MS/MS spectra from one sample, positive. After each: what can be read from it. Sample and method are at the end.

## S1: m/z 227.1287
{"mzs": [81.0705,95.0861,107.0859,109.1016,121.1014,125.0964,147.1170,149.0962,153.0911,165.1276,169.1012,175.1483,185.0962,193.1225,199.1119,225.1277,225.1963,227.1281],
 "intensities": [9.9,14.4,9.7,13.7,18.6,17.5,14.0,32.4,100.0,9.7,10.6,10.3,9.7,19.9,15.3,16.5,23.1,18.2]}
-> Ion C12H19O4+, likely [M+H]+ of C12H18O4; structure open. Observed at 501 s.
Peak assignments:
  81.0705 C6H9+
  95.0861 C7H11+
  107.0859 C8H11+
  109.1016 C8H13+
  121.1014 C9H13+
  125.0964 C8H13O+
  147.1170 C11H15+ (CH4O4 lost)
  149.0962 C10H13O+ (C2H6O3 lost)
  153.0911 C9H13O2+ (C3H6O2 lost)
  165.1276 C11H17O+ (CH2O3 lost)
  227.1281 precursor

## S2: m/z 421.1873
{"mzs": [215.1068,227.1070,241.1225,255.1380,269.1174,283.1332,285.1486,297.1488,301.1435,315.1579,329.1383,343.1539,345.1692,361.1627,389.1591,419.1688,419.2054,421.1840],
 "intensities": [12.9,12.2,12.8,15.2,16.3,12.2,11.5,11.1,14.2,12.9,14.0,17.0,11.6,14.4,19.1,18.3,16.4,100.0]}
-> Ion C22H29O8+, likely [M+H]+ of C22H28O8; structure open. Observed at 503 s.
Peak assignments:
  215.1068 C14H15O2+
  227.1070 C15H15O2+
  241.1225 C16H17O2+
  255.1380 C17H19O2+
  269.1174 C17H17O3+
  283.1332 C18H19O3+
  285.1486 C18H21O3+
  297.1488 C19H21O3+
  301.1435 C18H21O4+
  315.1579 C19H23O4+
  329.1383 C19H21O5+ (C3H8O3 lost)
  343.1539 C20H23O5+ (C2H6O3 lost)
  345.1692 C20H25O5+ (C2H4O3 lost)
  389.1591 C21H25O7+ (CH4O lost)
  421.1840 precursor
Structure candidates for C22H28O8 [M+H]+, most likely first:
  COC(=O)C(CC=O)C1(C)CCC2C(=O)OC(c3ccoc3)CC2(C)C1C(=O)OC 0.26
  other 0.74

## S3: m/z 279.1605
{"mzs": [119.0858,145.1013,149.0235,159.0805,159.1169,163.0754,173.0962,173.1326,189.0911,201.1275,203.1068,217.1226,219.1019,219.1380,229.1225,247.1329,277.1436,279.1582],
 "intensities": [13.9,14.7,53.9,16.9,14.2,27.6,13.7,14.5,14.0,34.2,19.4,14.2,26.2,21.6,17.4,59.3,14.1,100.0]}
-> Ion C16H23O4+, likely [M+H]+ of C16H22O4; structure open. Observed at 504 s.
Peak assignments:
  119.0858 C9H11+
  145.1013 C11H13+
  149.0235 C8H5O3+
  159.0805 C11H11O+
  159.1169 C12H15+
  163.0754 C10H11O2+
  173.0962 C12H13O+
  173.1326 C13H17+
  189.0911 C12H13O2+ (C4H10O2 lost)
  201.1275 C14H17O+ (C2H6O3 lost)
  203.1068 C13H15O2+ (C3H8O2 lost)
  217.1226 C14H17O2+ (C2H6O2 lost)
  219.1019 C13H15O3+ (C3H8O lost)
  219.1380 C14H19O2+ (C2H4O2 lost)
  229.1225 C15H17O2+ (CH6O2 lost)
  247.1329 C15H19O3+ (CH4O lost)
  279.1582 precursor

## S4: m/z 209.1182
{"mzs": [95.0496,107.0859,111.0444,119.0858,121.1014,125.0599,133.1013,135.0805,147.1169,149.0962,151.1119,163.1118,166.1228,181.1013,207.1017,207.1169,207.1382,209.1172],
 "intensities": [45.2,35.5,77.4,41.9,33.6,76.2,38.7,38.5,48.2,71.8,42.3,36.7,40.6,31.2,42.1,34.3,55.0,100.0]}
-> Ion formula C12H17O3+; adduct and structure open. Observed at 500 s.
Peak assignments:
  95.0496 C6H7O+
  107.0859 C8H11+
  111.0444 C6H7O2+ (C6H10O lost)
  119.0858 C9H11+ (C3H6O3 lost)
  121.1014 C9H13+ (C3H4O3 lost)
  125.0599 C7H9O2+ (C5H8O lost)
  133.1013 C10H13+ (C2H4O3 lost)
  135.0805 C9H11O+ (C3H6O2 lost)
  147.1169 C11H15+ (CH2O3 lost)
  149.0962 C10H13O+ (C2H4O2 lost)
  151.1119 C10H15O+ (C2H2O2 lost)
  163.1118 C11H15O+ (CH2O2 lost)
  209.1172 precursor

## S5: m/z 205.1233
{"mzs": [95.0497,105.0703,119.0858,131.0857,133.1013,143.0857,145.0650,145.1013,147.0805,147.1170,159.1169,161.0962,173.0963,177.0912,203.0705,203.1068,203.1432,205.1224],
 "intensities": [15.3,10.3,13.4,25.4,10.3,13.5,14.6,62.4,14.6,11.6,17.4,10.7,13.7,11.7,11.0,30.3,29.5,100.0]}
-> Ion formula C13H17O2+; adduct and structure open. Observed at 505 s.
Peak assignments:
  95.0497 C6H7O+
  105.0703 C8H9+
  119.0858 C9H11+ (C4H6O2 lost)
  131.0857 C10H11+ (C3H6O2 lost)
  133.1013 C10H13+ (C3H4O2 lost)
  143.0857 C11H11+ (C2H6O2 lost)
  145.0650 C10H9O+ (C3H8O lost)
  145.1013 C11H13+ (C2H4O2 lost)
  147.0805 C10H11O+ (C3H6O lost)
  147.1170 C11H15+ (C2H2O2 lost)
  159.1169 C12H15+ (CH2O2 lost)
  161.0962 C11H13O+ (C2H4O lost)
  173.0963 C12H13O+ (CH4O lost)
  177.0912 C11H13O2+ (C2H4 lost)
  205.1224 precursor

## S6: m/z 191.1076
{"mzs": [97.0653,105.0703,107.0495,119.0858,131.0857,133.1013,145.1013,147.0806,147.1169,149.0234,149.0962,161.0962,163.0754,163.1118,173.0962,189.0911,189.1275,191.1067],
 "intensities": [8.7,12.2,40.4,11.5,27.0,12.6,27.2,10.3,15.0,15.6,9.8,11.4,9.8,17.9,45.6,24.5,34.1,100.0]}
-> Ion formula C12H15O2+; adduct and structure open. Observed at 504 s.
Peak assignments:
  97.0653 C6H9O+ (C6H6O lost)
  105.0703 C8H9+ (C4H6O2 lost)
  107.0495 C7H7O+ (C5H8O lost)
  119.0858 C9H11+ (C3H4O2 lost)
  131.0857 C10H11+ (C2H4O2 lost)
  133.1013 C10H13+ (C2H2O2 lost)
  145.1013 C11H13+ (CH2O2 lost)
  147.0806 C10H11O+ (C2H4O lost)
  147.1169 C11H15+ (CO2 lost)
  149.0962 C10H13O+ (C2H2O lost)
  161.0962 C11H13O+ (CH2O lost)
  163.0754 C10H11O2+ (C2H4 lost)
  163.1118 C11H15O+ (CO lost)
  173.0962 C12H13O+ (H2O lost)
  191.1067 precursor

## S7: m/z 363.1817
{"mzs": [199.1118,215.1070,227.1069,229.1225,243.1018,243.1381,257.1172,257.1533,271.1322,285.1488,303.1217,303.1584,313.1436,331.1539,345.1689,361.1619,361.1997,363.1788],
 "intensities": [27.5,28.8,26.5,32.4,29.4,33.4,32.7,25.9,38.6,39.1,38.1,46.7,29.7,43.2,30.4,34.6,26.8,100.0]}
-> Ion C20H27O6+, likely [M+H]+ of C20H26O6; structure open. Observed at 506 s.
Peak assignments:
  199.1118 C14H15O+
  215.1070 C14H15O2+
  227.1069 C15H15O2+
  229.1225 C15H17O2+
  243.1018 C15H15O3+
  243.1381 C16H19O2+
  257.1172 C16H17O3+
  257.1533 C17H21O2+
  271.1322 C17H19O3+ (C3H8O3 lost)
  285.1488 C18H21O3+ (C2H6O3 lost)
  303.1217 C17H19O5+ (C3H8O lost)
  303.1584 C18H23O4+ (C2H4O2 lost)
  313.1436 C19H21O4+ (CH6O2 lost)
  331.1539 C19H23O5+ (CH4O lost)
  345.1689 C20H25O5+ (H2O lost)
  363.1788 precursor
Structure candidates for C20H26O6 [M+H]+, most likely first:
  Scabrolide C, C=C(C)C1CC(=O)CC2OC(C)(CC2=O)CC2C=C(C(=O)O2)C(OC)C1 0.42
  CC1COC2CC34C5CC(C(C)(C)C)C36CC(=O)OC6OC4(C(=O)O5)C12 0.04
  COC1(C(C)C)OC2CC3(C)OC(=CC3=O)C(C)=CC3OC(=O)C1(C)C32 0.03
  CC=C1CC2(OC1=O)C1OC1C1C3C(=O)OC(C3C(C)C)C(OC)C12C (in silico) 0.03
  other 0.48

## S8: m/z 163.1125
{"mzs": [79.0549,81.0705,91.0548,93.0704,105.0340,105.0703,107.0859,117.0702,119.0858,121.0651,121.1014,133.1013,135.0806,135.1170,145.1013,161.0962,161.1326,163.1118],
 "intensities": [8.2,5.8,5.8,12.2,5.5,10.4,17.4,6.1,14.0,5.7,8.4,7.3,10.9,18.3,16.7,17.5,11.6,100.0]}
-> Ion formula C11H15O+; adduct and structure open. Observed at 505 s.
Peak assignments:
  79.0549 C6H7+ (C5H8O lost)
  81.0705 C6H9+ (C5H6O lost)
  91.0548 C7H7+ (C4H8O lost)
  93.0704 C7H9+ (C4H6O lost)
  105.0340 C7H5O+ (C4H10 lost)
  105.0703 C8H9+ (C3H6O lost)
  107.0859 C8H11+ (C3H4O lost)
  117.0702 C9H9+ (C2H6O lost)
  119.0858 C9H11+ (C2H4O lost)
  121.0651 C8H9O+ (C3H6 lost)
  121.1014 C9H13+ (C2H2O lost)
  133.1013 C10H13+ (CH2O lost)
  135.0806 C9H11O+ (C2H4 lost)
  135.1170 C10H15+ (CO lost)
  145.1013 C11H13+ (H2O lost)
  163.1118 precursor

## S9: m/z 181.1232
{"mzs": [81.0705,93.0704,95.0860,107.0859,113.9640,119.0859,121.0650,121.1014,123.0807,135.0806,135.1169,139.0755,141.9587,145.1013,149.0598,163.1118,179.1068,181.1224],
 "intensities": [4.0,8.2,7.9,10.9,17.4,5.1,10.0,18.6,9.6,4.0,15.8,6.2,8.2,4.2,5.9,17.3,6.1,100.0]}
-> Ion formula C11H17O2+; adduct and structure open. Observed at 501 s.
Peak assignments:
  81.0705 C6H9+
  93.0704 C7H9+ (C4H8O2 lost)
  95.0860 C7H11+ (C4H6O2 lost)
  107.0859 C8H11+ (C3H6O2 lost)
  119.0859 C9H11+ (C2H6O2 lost)
  121.0650 C8H9O+ (C3H8O lost)
  121.1014 C9H13+ (C2H4O2 lost)
  123.0807 C8H11O+ (C3H6O lost)
  135.0806 C9H11O+ (C2H6O lost)
  135.1169 C10H15+ (CH2O2 lost)
  139.0755 C8H11O2+ (C3H6 lost)
  145.1013 C11H13+ (2 H2O lost)
  163.1118 C11H15O+ (H2O lost)
  181.1224 precursor

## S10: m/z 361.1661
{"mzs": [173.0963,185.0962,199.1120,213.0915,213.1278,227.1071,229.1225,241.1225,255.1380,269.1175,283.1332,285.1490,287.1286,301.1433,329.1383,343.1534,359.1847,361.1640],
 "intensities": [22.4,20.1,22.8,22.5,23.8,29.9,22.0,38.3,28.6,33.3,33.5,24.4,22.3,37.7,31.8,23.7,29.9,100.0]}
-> Ion formula C20H25O6+; adduct and structure open. Observed at 506 s.
Peak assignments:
  173.0963 C12H13O+
  185.0962 C13H13O+
  199.1120 C14H15O+
  213.0915 C14H13O2+
  213.1278 C15H17O+
  227.1071 C15H15O2+
  229.1225 C15H17O2+
  241.1225 C16H17O2+
  255.1380 C17H19O2+
  269.1175 C17H17O3+ (C3H8O3 lost)
  283.1332 C18H19O3+ (C2H6O3 lost)
  285.1490 C18H21O3+ (C2H4O3 lost)
  287.1286 C17H19O4+ (C3H6O2 lost)
  301.1433 C18H21O4+ (C2H4O2 lost)
  329.1383 C19H21O5+ (CH4O lost)
  343.1534 C20H23O5+ (H2O lost)
  361.1640 precursor

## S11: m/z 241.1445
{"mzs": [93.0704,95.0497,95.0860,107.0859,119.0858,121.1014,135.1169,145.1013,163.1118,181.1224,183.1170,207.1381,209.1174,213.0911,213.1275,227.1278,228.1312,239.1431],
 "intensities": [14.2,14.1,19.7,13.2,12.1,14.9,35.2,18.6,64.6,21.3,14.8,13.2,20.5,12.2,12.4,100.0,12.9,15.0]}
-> Ion C13H21O4+, likely [M+H]+ of C13H20O4; structure open. Observed at 504 s.
Peak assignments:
  93.0704 C7H9+
  95.0497 C6H7O+
  95.0860 C7H11+
  107.0859 C8H11+
  119.0858 C9H11+
  121.1014 C9H13+
  135.1169 C10H15+
  145.1013 C11H13+ (C2H8O4 lost)
  163.1118 C11H15O+ (C2H6O3 lost)
  181.1224 C11H17O2+ (C2H4O2 lost)
  209.1174 C12H17O3+ (CH4O lost)
  227.1278 C12H19O4+ (CH2 lost)

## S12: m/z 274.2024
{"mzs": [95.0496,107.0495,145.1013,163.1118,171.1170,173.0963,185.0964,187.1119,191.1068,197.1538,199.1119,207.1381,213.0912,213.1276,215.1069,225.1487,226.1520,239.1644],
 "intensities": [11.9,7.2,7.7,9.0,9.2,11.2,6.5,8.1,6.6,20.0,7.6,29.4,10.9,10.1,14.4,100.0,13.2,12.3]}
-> Ion C14H28NO4+, likely [M+NH4]+ of C14H24O4; structure open. Observed at 504 s.
Peak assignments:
  95.0496 C6H7O+
  107.0495 C7H7O+
  145.1013 C11H13+
  163.1118 C11H15O+
  171.1170 C13H15+
  197.1538 C12H21O2+ (C2H7NO2 lost)
  207.1381 C13H19O2+ (CH9NO2 lost)
  225.1487 C13H21O3+ (CH7NO lost)
  239.1644 C14H23O3+ (H2O + NH3 lost)

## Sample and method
Listed for the study as a whole: Synechococcus, environmental samples
Instrument: Q Exactive HF-X
Preparation in this study: Solid-phase extracted (PPL) marine DOM samples; LC-MS/MS on Q Exactive HF-X, positive ionisation, MS2 acquisition.
Method: positive mode, MS2, Q Exactive HF-X
Dataset: DOM Interlab-LCMS 2021 - lab 18
Tags: DOM, Interlab LCMS
Repository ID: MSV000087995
